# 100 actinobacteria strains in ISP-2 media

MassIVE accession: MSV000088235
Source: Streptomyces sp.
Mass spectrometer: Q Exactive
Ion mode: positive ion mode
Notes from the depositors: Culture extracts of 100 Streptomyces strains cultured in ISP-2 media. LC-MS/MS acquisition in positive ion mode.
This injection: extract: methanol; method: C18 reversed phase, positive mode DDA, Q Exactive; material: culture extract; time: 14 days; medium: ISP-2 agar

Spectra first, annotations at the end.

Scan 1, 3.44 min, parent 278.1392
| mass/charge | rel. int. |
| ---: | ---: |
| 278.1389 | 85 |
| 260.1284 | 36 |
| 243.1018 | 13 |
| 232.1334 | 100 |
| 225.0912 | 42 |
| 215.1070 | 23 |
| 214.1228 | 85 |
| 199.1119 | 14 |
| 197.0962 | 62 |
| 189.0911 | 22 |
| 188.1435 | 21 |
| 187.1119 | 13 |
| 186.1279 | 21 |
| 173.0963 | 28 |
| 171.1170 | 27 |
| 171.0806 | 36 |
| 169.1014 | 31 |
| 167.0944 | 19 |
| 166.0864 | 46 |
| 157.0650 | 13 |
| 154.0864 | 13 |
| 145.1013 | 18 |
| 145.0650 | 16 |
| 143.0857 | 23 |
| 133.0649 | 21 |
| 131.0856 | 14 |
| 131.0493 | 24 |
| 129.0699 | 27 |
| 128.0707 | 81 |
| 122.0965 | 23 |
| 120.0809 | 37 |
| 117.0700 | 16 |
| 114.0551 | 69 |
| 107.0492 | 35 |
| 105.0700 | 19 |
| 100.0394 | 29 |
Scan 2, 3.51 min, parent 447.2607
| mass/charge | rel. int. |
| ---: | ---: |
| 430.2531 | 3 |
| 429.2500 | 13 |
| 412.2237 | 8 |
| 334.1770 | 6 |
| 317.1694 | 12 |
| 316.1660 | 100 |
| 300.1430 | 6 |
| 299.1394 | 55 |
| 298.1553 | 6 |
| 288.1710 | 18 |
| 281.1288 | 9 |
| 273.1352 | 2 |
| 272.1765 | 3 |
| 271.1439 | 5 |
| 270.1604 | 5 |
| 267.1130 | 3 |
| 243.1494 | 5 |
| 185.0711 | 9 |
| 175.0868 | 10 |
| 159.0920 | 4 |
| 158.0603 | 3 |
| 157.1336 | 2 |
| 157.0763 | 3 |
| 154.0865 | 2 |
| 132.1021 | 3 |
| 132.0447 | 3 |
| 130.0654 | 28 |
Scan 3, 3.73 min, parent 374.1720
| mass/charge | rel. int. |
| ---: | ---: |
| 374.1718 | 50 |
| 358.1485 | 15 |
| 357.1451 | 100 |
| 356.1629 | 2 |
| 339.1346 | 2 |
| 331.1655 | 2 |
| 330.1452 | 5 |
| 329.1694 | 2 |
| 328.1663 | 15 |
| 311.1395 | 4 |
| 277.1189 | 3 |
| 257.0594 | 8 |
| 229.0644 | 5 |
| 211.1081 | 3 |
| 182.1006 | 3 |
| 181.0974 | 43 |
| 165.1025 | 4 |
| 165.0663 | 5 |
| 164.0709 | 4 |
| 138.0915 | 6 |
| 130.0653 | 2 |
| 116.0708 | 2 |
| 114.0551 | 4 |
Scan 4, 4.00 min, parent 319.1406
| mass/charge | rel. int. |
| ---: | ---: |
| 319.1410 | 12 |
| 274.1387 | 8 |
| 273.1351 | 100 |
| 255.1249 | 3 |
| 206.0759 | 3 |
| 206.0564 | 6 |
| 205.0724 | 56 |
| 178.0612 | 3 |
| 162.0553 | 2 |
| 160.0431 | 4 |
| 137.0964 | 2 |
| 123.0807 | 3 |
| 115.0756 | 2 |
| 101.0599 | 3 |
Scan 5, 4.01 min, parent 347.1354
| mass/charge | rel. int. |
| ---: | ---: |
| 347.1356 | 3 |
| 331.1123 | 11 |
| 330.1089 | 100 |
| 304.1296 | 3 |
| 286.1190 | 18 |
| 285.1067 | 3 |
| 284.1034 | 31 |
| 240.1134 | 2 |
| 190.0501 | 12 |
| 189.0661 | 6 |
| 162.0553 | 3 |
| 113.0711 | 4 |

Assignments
1 (278.1392): The ion is C15H20NO4+. Estimated probability 1.00.
Annotated peaks: 278.1389 = C15H20NO4+ precursor; 260.1284 = C15H18NO3+ (loss of H2O); 243.1018 = C15H15O3+ (loss of H2O + NH3); 232.1334 = C14H18NO2+ (loss of CH2O2); 225.0912 = C15H13O2+ (loss of 2 H2O + NH3); 215.1070 = C14H15O2+ (loss of CH5NO2); 214.1228 = C14H16NO+ (loss of CH2O2 + H2O); 199.1119 = C14H15O+ (loss of CH5NO3); 197.0962 = C14H13O+ (loss of CH7NO3); 189.0911 = C12H13O2+ (loss of C3H7NO2); 188.1435 = C13H18N+ (loss of C2H2O4); 187.1119 = C13H15O+ (loss of C2H5NO3); 186.1279 = C13H16N+ (loss of C2H4O4); 173.0963 = C12H13O+; 171.1170 = C13H15+; 171.0806 = C12H11O+; 169.1014 = C13H13+; 167.0944 = C9H13NO2+•; 166.0864 = C9H12NO2+; 157.0650 = C11H9O+; 154.0864 = C8H12NO2+; 145.1013 = C11H13+; 145.0650 = C10H9O+; 143.0857 = C11H11+; 133.0649 = C9H9O+; 131.0856 = C10H11+; 131.0493 = C9H7O+; 129.0699 = C10H9+; 128.0707 = C6H10NO2+; 122.0965 = C8H12N+; 120.0809 = C8H10N+; 117.0700 = C9H9+; 114.0551 = C5H8NO2+; 107.0492 = C7H7O+; 105.0700 = C8H9+; 100.0394 = C4H6NO2+
2 (447.2607): C23H35N4O5+; most likely C23H34N4O5 as [M+H]+. No structure assigned. Estimated probability 0.93.
Annotated peaks: 429.2500 = C23H33N4O4+ (loss of H2O); 412.2237 = C23H30N3O4+ (loss of H2O + NH3); 334.1770 = C17H24N3O4+; 316.1660 = C17H22N3O3+; 299.1394 = C17H19N2O3+; 298.1553 = C17H20N3O2+; 288.1710 = C16H22N3O2+; 271.1439 = C16H19N2O2+; 270.1604 = C16H20N3O+; 243.1494 = C15H19N2O+; 185.0711 = C11H9N2O+; 175.0868 = C10H11N2O+; 159.0920 = C10H11N2+; 130.0654 = C9H8N+
3 (374.1720): The ion is C19H24N3O5+.
Annotated peaks: 374.1718 = C19H24N3O5+ precursor; 357.1451 = C19H21N2O5+ (loss of NH3); 330.1452 = C17H20N3O4+ (loss of C2H4O); 328.1663 = C18H22N3O3+ (loss of CH2O2); 229.0644 = C17H9O+; 181.0974 = C9H13N2O2+; 165.1025 = C9H13N2O+; 165.0663 = C8H9N2O2+; 138.0915 = C8H12NO+; 114.0551 = C5H8NO2+
4 (319.1406): C15H19N4O4+; most likely C15H18N4O4 as [M+H]+. No structure assigned. Likely class: Carboxylic acids and derivatives.
Structure candidates for C15H18N4O4 [M+H]+, most likely first: CCC(C)C(NC(=O)c1ccc2nc(C)[nH]c(=O)c2n1)C(=O)O (in silico): 0.15; other: 0.85
Annotated peaks: 319.1410 = C15H19N4O4+ precursor; 273.1351 = C14H17N4O2+ (loss of CH2O2); 206.0564 = C9H8N3O3+; 205.0724 = C9H9N4O2+
5 (347.1354): C16H19N4O5+; most likely C16H18N4O5 as [M+H]+. No structure assigned. Likely class: Carboxylic acids and derivatives. Estimated probability 0.99.
Structure candidates for C16H18N4O5 [M+H]+, most likely first: NC(=O)NCCCC(NC(=O)c1nc2ccccc2cc1O)C(=O)O (in silico): 0.20; NC(=O)NCCCC(NC(=O)c1cc(=O)c2ccccc2[nH]1)C(=O)O (in silico): 0.04; other: 0.76
Annotated peaks: 347.1356 = C16H19N4O5+ precursor; 330.1089 = C16H16N3O5+ (loss of NH3); 286.1190 = C15H16N3O3+ (loss of CH3NO2); 284.1034 = C15H14N3O3+ (loss of CH5NO2); 190.0501 = C10H8NO3+; 189.0661 = C10H9N2O2+
